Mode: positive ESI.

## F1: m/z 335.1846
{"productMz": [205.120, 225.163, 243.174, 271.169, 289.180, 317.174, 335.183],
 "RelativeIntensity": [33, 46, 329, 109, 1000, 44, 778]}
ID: Likely formula C19H26O5 ([M+H]+, ion C19H27O5+). Retention time: 404 s.

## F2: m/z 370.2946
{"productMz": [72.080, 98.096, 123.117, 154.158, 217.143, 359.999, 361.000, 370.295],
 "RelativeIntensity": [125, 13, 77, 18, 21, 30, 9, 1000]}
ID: Composition C21H40NO4+; not identified further. Retention time: 404 s.

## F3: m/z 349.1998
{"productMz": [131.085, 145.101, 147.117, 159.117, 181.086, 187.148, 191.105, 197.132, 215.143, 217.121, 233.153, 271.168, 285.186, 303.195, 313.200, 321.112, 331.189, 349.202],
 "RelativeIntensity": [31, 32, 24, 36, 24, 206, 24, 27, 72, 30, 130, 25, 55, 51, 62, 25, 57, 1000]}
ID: Ion formula probably C20H29O5+. Retention time: 449 s.

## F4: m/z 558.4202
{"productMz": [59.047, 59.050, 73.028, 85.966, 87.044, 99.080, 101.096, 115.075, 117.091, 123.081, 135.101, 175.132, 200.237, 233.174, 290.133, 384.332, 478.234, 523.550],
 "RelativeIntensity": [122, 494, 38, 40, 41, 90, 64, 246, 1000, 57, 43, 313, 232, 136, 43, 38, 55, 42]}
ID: Composition C27H60NO10+; not identified further. Likely class: Organooxygen compounds. Retention time: 479 s.

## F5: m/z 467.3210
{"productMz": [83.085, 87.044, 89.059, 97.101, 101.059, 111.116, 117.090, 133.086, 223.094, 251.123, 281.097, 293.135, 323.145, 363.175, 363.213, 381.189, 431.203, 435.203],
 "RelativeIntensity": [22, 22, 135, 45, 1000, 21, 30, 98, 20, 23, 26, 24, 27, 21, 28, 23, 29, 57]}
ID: Likely formula C23H46O9 ([M+H]+, ion C23H47O9+). Retention time: 483 s.
Structure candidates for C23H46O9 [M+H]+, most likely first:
- 10% CC(=O)OC(C)COC(C)COC(C)COC(C)COC(C)COC(C)COC(C)CO (in silico)
- 4% CC(=O)OCC(C)OCC(C)OCC(C)OCC(C)OCC(C)OCC(C)OCC(C)O (in silico)
- 86% other

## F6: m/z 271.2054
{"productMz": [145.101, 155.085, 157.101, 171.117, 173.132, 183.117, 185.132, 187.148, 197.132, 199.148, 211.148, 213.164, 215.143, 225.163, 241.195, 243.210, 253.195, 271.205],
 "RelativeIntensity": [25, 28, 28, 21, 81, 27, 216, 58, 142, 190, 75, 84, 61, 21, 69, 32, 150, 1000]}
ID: Composition C19H27O+; not identified further. Retention time: 495 s.

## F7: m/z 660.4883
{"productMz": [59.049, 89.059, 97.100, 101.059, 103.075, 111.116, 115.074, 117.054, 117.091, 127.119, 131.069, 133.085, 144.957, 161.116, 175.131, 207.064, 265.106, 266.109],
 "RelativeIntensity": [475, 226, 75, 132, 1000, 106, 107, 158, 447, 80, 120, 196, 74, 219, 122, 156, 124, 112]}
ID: Likely formula C32H66O12 ([M+NH4]+, ion C32H70NO12+). Retention time: 502 s.

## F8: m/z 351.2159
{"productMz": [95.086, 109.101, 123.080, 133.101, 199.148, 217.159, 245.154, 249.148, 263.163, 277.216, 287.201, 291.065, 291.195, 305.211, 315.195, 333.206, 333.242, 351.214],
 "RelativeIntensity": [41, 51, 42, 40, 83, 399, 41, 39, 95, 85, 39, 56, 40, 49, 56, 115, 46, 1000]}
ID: Likely formula C20H30O5 ([M+H]+, ion C20H31O5+). Retention time: 509 s.

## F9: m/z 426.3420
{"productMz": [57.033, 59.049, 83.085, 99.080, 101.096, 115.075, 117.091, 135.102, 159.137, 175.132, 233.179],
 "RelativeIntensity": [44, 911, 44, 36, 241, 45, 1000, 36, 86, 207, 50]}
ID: Likely formula C21H44O7 ([M+NH4]+, ion C21H48NO7+). Likely class: Organooxygen compounds. Retention time: 512 s.
Structure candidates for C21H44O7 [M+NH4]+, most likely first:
- 10% CC(O)COC(C)COC(C)COC(C)COC(C)COC(C)COC(C)C (in silico)
- 5% CC(C)OC(C)COC(C)COC(C)COC(C)COC(C)COC(C)CO
- 85% other

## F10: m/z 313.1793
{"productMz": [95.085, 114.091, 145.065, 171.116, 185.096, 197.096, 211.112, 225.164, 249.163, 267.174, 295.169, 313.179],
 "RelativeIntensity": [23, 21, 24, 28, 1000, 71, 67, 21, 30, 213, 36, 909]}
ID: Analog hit: 1,4a-dimethyl-9-oxo-7-propan-2-yl-3,4,10,10a-tetrahydro-2H-phenanthrene-1-carboxylic acid | CC(C)c1ccc2c(c1)C(=O)CC1C(C)(C(=O)O)CCCC21C | [M+H]+ | delta -2.0157 | -H2. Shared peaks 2, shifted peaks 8. So [M+H]+ of C20H24O3. The formula is firmer than the structure. Retention time: 540 s.

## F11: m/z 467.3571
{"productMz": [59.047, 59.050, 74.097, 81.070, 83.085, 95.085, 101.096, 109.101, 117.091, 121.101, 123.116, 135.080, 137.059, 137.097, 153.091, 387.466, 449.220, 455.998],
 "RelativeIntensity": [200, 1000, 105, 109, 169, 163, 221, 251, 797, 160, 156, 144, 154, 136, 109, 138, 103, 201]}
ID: Composition C24H51O8+; not identified further. This ion alone may not settle the call. Retention time: 540 s.

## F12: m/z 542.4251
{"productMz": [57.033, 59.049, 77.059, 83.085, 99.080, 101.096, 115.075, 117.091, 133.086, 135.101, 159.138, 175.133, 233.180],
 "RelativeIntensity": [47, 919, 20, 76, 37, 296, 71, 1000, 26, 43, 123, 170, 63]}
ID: Likely formula C27H56O9 ([M+NH4]+, ion C27H60NO9+). Retention time: 560 s.
Structure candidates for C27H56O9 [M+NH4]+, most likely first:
- 21% CCCOC(C)COC(C)COC(C)COC(C)COC(C)COC(C)COC(C)COC(C)CO
- 15% CC(O)COC(C)COC(C)COC(C)COC(C)COC(C)COC(C)COC(C)COC(C)C (in silico)
- 64% other

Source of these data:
Source given for the study: environmental samples
Acquired on: LTQ Orbitrap Elite
Material: aerosol
Method: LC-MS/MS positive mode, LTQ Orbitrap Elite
Latitude and longitude as deposited: 32.54 N, 117.12 W
Setting: coastal air
Site: Border Field
Study: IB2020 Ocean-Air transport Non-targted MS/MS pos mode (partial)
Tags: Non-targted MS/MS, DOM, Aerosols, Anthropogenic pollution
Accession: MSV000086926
